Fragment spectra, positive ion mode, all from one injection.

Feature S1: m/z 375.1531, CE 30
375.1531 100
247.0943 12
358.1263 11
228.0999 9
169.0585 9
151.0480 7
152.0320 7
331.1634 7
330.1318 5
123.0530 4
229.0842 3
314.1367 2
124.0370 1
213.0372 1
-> Likely formula C17H24N2O6 ([M+Na]+, ion C17H24N2NaO6+). Likely class: Carboxylic acids and derivatives. (p = 0.96). Eluted at 7.6 min.
Assigned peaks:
123.0530 C4H8N2NaO+
124.0370 C4H7NNaO2+
151.0480 C5H8N2NaO2+
152.0320 C5H7NNaO3+
169.0585 C5H10N2NaO3+
213.0372 C7H10NaO6+
228.0999 C12H15NNaO2+
229.0842 C12H14NaO3+
247.0943 C12H16NaO4+
314.1367 C16H21NNaO4+
330.1318 C16H21NNaO5+
331.1634 C16H24N2NaO4+
358.1263 C17H21NNaO6+
375.1531 precursor

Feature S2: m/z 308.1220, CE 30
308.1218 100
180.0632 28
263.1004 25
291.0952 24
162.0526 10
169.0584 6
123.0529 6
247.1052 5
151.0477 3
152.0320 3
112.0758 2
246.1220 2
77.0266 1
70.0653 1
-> Likely formula C12H19N3O5 ([M+Na]+, ion C12H19N3NaO5+). Likely class: Carboxylic acids and derivatives. (p = 1.00). Eluted at 7.6 min.
Structure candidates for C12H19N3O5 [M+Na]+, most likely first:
CC(=O)N1CCCC1C(=O)NC(CCC(N)=O)C(=O)O (in silico), p=0.20
other, p=0.80
Assigned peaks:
112.0758 C6H10NO+
123.0529 C4H8N2NaO+
151.0477 C5H8N2NaO2+
152.0320 C5H7NNaO3+
162.0526 C7H9NNaO2+
169.0584 C5H10N2NaO3+
180.0632 C7H11NNaO3+
246.1220 C11H17N3NaO2+
247.1052 C11H16N2NaO3+
263.1004 C11H16N2NaO4+
291.0952 C12H16N2NaO5+
308.1218 precursor

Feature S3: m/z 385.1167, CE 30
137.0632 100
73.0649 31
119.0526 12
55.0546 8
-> The ion is C14H25O10S+. Another ion of the same compound would help confirm this. (p = 0.90). Eluted at 7.7 min.
Assigned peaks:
55.0546 C4H7+
73.0649 C4H9O+
119.0526 C5H11OS+
137.0632 C5H13O2S+

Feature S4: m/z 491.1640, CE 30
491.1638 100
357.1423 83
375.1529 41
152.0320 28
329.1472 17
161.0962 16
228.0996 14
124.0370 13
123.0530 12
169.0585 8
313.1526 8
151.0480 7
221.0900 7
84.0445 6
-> Likely formula C21H28N2O10 ([M+Na]+, ion C21H28N2NaO10+). Likely class: Carboxylic acids and derivatives. (p = 0.96). Eluted at 7.7 min.
Assigned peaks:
84.0445 C4H6NO+
123.0530 C4H8N2NaO+
124.0370 C4H7NNaO2+
151.0480 C5H8N2NaO2+
152.0320 C5H7NNaO3+
161.0962 C11H13O+
169.0585 C5H10N2NaO3+
221.0900 C9H14N2NaO3+
228.0996 C12H15NNaO2+
313.1526 C16H22N2NaO3+
329.1472 C16H22N2NaO4+
357.1423 C17H22N2NaO5+
375.1529 C17H24N2NaO6+
491.1638 precursor

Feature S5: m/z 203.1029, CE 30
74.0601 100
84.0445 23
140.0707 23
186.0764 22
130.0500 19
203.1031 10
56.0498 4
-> Likely formula C8H14N2O4 ([M+H]+, ion C8H15N2O4+). Likely class: Carboxylic acids and derivatives. (p = 0.88). Eluted at 7.7 min.
Structure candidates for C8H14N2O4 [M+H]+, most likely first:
2-amino-5-oxo-5-(2-oxopropylamino)pentanoic acid, CC(=O)CNC(=O)CCC(N)C(=O)O, p=0.32
Coprine, NC(CCC(=O)NC1(O)CC1)C(=O)O, p=0.09
other, p=0.59
Assigned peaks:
56.0498 C3H6N+
74.0601 C3H8NO+
84.0445 C4H6NO+
130.0500 C5H8NO3+
140.0707 C7H10NO2+
186.0764 C8H12NO4+
203.1031 precursor

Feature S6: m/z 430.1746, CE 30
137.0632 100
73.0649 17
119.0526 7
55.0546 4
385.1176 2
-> Level 4: C16H32NO10S+. Eluted at 7.7 min.
Assigned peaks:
55.0546 C4H7+
73.0649 C4H9O+
119.0526 C5H11OS+
137.0632 C5H13O2S+

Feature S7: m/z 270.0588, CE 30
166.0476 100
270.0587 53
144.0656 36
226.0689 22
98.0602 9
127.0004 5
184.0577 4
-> Likely formula C9H13NO7 ([M+Na]+, ion C9H13NNaO7+). Likely class: Carboxylic acids and derivatives. (p = 0.96). Eluted at 7.7 min.
Structure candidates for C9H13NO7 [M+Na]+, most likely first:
CC(=O)NC(CCOC(=O)CC(=O)O)C(=O)O (in silico), p=0.19
other, p=0.81
Assigned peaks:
98.0602 C5H8NO+
127.0004 C3H4NaO4+
144.0656 C6H10NO3+
166.0476 C6H9NNaO3+
184.0577 C6H11NNaO4+
226.0689 C8H13NNaO5+
270.0587 precursor

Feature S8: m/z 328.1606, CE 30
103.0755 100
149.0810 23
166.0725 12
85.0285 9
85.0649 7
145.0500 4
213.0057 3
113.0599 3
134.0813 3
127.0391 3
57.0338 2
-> The ion is C12H26NO9+. (p = 0.99). Eluted at 7.7 min.
Assigned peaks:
85.0285 C4H5O2+
85.0649 C5H9O+
103.0755 C5H11O2+
149.0810 C6H13O4+

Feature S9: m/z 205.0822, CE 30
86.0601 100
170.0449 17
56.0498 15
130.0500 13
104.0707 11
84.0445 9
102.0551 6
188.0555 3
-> Likely formula C7H12N2O5 ([M+H]+, ion C7H13N2O5+). Likely class: Carboxylic acids and derivatives. (p = 0.91). Eluted at 7.8 min.
Structure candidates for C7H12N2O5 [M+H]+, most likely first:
glycyl-glutamate, NCC(=O)NC(CCC(=O)O)C(=O)O, p=0.10
other, p=0.90
Assigned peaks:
56.0498 C3H6N+
84.0445 C4H6NO+
86.0601 C4H8NO+
102.0551 C4H8NO2+
104.0707 C4H10NO2+
130.0500 C5H8NO3+
170.0449 C7H8NO4+

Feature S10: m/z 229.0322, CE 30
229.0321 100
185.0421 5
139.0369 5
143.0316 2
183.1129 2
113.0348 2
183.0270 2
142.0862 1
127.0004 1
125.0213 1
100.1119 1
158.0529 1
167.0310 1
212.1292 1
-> Likely formula C7H10O7 ([M+Na]+, ion C7H10NaO7+). (p = 0.99). Eluted at 7.8 min.
Assigned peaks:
125.0213 C4H6NaO3+
127.0004 C3H4NaO4+
139.0369 C5H8NaO3+
143.0316 C4H8NaO4+
167.0310 C6H8NaO4+
183.0270 C6H8NaO5+
185.0421 C6H10NaO5+
229.0321 precursor

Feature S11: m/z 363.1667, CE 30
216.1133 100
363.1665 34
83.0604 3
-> Likely formula C17H22N4O5 ([M+H]+, ion C17H23N4O5+). Likely class: Carboxylic acids and derivatives. (p = 0.81). Eluted at 7.8 min.
Assigned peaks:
216.1133 C12H14N3O+
363.1665 precursor

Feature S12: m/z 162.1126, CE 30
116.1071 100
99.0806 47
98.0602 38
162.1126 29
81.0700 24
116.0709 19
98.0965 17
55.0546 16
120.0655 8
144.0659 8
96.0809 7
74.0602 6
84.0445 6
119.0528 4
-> The ion is C7H16NO3+. Likely class: Carboxylic acids and derivatives. (p = 1.00). Eluted at 7.8 min.
Assigned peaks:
55.0546 C4H7+
74.0602 C3H8NO+
81.0700 C6H9+
84.0445 C4H6NO+
96.0809 C6H10N+
98.0602 C5H8NO+
98.0965 C6H12N+
99.0806 C6H11O+
116.0709 C5H10NO2+
116.1071 C6H14NO+
120.0655 C4H10NO3+
162.1126 precursor

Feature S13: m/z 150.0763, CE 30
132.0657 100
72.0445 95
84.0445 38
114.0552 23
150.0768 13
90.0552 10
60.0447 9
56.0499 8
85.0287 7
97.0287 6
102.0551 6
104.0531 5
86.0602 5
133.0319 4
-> Likely formula C5H11NO4 ([M+H]+, ion C5H12NO4+). Likely class: Organooxygen compounds. (p = 0.96). Eluted at 7.8 min.
Structure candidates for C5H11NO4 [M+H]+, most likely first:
3-amino-5-(hydroxymethyl)oxolane-2,4-diol, NC1C(O)OC(CO)C1O, p=0.16
4-amino-4-deoxy-arabinopyranose, NC1COC(O)C(O)C1O, p=0.10
3-amino-2,4,5-trihydroxypentanal, NC(C(O)C=O)C(O)CO, p=0.10
2-amino-3,4,5-trihydroxypentanal, NC(C=O)C(O)C(O)CO, p=0.06
5-iminopentane-1,2,3,4-tetrol, N=CC(O)C(O)C(O)CO, p=0.04
other, p=0.54
Assigned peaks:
56.0499 C3H6N+
60.0447 C2H6NO+
72.0445 C3H6NO+
84.0445 C4H6NO+
85.0287 C4H5O2+
86.0602 C4H8NO+
90.0552 C3H8NO2+
97.0287 C5H5O2+
102.0551 C4H8NO2+
114.0552 C5H8NO2+
132.0657 C5H10NO3+
150.0768 precursor

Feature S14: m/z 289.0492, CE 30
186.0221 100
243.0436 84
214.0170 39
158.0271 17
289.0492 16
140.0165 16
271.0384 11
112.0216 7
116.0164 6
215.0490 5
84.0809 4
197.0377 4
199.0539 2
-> Likely formula C10H12N2O6S ([M+H]+, ion C10H13N2O6S+). Likely class: Carboxylic acids and derivatives. (p = 0.91). Eluted at 7.8 min.
Assigned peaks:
84.0809 C5H10N+
112.0216 C5H6NS+
116.0164 C4H6NOS+
140.0165 C6H6NOS+
158.0271 C6H8NO2S+
186.0221 C7H8NO3S+
197.0377 C8H9N2O2S+
214.0170 C8H8NO4S+
215.0490 C8H11N2O3S+
243.0436 C9H11N2O4S+
271.0384 C10H11N2O5S+
289.0492 precursor

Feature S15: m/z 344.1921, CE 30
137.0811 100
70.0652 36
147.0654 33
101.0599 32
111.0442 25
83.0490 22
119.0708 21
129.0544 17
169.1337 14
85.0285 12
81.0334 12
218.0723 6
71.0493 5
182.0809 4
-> Formula only (level 4): ion C13H30NO9+; adduct uncertain. Eluted at 7.8 min.
Assigned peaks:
71.0493 C4H7O+
81.0334 C5H5O+
83.0490 C5H7O+
85.0285 C4H5O2+
101.0599 C5H9O2+
111.0442 C6H7O2+
119.0708 C5H11O3+
129.0544 C6H9O3+
137.0811 C5H13O4+
147.0654 C6H11O4+
182.0809 C9H12NO3+

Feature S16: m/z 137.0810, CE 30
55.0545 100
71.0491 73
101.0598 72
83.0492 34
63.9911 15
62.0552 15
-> The ion is C5H13O4+. Likely class: Organooxygen compounds. (p = 1.00). Eluted at 7.8 min.
Assigned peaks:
55.0545 C4H7+
71.0491 C4H7O+
83.0492 C5H7O+
101.0598 C5H9O2+

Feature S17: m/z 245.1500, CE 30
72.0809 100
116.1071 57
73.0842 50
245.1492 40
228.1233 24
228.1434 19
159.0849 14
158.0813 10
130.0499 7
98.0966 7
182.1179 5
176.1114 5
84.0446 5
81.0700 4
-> Likely formula C11H20N2O4 ([M+H]+, ion C11H21N2O4+). Likely class: Carboxylic acids and derivatives. (p = 0.96). Eluted at 7.9 min.
Assigned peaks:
72.0809 C4H10N+
81.0700 C6H9+
84.0446 C4H6NO+
98.0966 C6H12N+
116.1071 C6H14NO+
130.0499 C5H8NO3+
158.0813 C7H12NO3+
182.1179 C10H16NO2+
228.1233 C11H18NO4+
245.1492 precursor

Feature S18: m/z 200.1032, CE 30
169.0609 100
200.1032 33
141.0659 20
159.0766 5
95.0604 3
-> The ion is C8H14N3O3+. (p = 0.99). Eluted at 7.9 min.
Assigned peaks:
141.0659 C6H9N2O2+
159.0766 C6H11N2O3+
169.0609 C7H9N2O3+
200.1032 precursor

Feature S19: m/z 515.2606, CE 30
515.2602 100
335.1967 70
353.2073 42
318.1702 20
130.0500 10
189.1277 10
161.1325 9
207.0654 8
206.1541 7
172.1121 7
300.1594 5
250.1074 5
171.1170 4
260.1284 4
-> Best ion formula, uncertain: C24H39N2O10+. (p = 0.59). Eluted at 8.0 min.
Assigned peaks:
130.0500 C5H8NO3+
161.1325 C12H17+
171.1170 C13H15+
172.1121 C12H14N+
189.1277 C13H17O+
206.1541 C13H20NO+
207.0654 C11H11O4+
250.1074 C13H16NO4+
260.1284 C15H18NO3+
318.1702 C18H24NO4+
335.1967 C18H27N2O4+
353.2073 C18H29N2O5+
515.2602 precursor

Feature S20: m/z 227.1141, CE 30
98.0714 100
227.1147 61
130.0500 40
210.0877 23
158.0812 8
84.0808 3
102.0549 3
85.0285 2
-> Likely formula C9H14N4O3 ([M+H]+, ion C9H15N4O3+). Likely class: Carboxylic acids and derivatives. (p = 0.93). Eluted at 8.0 min.
Structure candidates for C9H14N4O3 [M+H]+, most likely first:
Cn1nccc1NC(=O)CCC(N)C(=O)O (in silico), p=0.17
other, p=0.83
Assigned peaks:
98.0714 C4H8N3+
130.0500 C5H8NO3+
158.0812 C7H12NO3+
210.0877 C9H12N3O3+
227.1147 precursor

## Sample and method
Source: Arabidopsis thaliana
Acquired on: Thermo Q Exactive HF hybrid Orbitrap
Method: HILIC amide, positive mode
Material: plant tissue
Project: Arabidopsis Nit1 knockout metabolomics
